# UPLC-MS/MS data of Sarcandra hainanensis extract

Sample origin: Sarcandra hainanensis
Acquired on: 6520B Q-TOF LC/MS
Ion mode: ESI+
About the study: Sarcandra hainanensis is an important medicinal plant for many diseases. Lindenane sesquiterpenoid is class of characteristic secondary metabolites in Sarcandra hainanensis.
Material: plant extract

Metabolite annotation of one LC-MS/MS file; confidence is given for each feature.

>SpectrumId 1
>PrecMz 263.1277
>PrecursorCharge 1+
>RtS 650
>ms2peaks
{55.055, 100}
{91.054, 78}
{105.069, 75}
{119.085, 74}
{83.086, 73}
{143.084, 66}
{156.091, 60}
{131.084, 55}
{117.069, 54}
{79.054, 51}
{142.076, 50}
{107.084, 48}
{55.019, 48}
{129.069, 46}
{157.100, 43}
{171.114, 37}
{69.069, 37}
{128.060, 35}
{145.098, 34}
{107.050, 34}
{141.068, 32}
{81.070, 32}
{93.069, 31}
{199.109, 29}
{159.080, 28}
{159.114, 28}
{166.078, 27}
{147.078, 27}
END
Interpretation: Ion C15H19O4+, likely [M+H]+ of C15H18O4; structure open.
Peak assignments: 199.109 C14H15O+ loss of CH2O2 + H2O | 159.080 C11H11O+ | 157.100 C12H13+ | 143.084 C11H11+ | 141.068 C11H9+ | 119.085 C9H11+ | 117.069 C9H9+ | 107.084 C8H11+ | 107.050 C7H7O+ | 105.069 C8H9+ | 93.069 C7H9+ | 91.054 C7H7+ | 83.086 C6H11+ | 81.070 C6H9+ | 79.054 C6H7+ | 69.069 C5H9+ | 55.055 C4H7+ | 55.019 C3H3O+

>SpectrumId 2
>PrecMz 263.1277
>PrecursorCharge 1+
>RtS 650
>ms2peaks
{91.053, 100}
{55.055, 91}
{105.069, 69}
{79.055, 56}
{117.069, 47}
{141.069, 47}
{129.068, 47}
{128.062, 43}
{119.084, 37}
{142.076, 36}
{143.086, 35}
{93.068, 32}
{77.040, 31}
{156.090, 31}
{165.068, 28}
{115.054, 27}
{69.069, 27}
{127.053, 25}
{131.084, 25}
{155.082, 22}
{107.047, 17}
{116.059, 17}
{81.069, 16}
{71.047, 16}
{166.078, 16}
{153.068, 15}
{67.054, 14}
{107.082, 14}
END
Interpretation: Ion C15H19O4+, likely [M+H]+ of C15H18O4; structure open.
Peak assignments: 165.068 C13H9+ loss of C2H10O4 | 153.068 C12H9+ | 143.086 C11H11+ | 141.069 C11H9+ | 127.053 C10H7+ | 119.084 C9H11+ | 117.069 C9H9+ | 115.054 C9H7+ | 107.047 C7H7O+ | 105.069 C8H9+ | 93.068 C7H9+ | 91.053 C7H7+ | 81.069 C6H9+ | 79.055 C6H7+ | 69.069 C5H9+ | 67.054 C5H7+ | 55.055 C4H7+

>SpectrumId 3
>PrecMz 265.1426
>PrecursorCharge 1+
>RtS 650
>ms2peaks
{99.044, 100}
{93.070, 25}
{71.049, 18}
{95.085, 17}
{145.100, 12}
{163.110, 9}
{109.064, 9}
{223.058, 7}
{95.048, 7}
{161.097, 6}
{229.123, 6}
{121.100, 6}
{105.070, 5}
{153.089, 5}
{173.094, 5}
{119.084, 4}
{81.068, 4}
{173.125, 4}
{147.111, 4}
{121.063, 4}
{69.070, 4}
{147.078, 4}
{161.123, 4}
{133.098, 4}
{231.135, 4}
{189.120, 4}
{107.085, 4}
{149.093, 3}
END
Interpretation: Ion formula C15H21O4+; adduct and structure open.
Peak assignments: 229.123 C15H17O2+ loss of 2 H2O | 173.094 C12H13O+ loss of C3H8O3 | 163.110 C11H15O+ | 153.089 C9H13O2+ | 119.084 C9H11+ | 109.064 C7H9O+ | 105.070 C8H9+ | 99.044 C5H7O2+ | 95.085 C7H11+ | 95.048 C6H7O+ | 93.070 C7H9+ | 81.068 C6H9+ | 71.049 C4H7O+
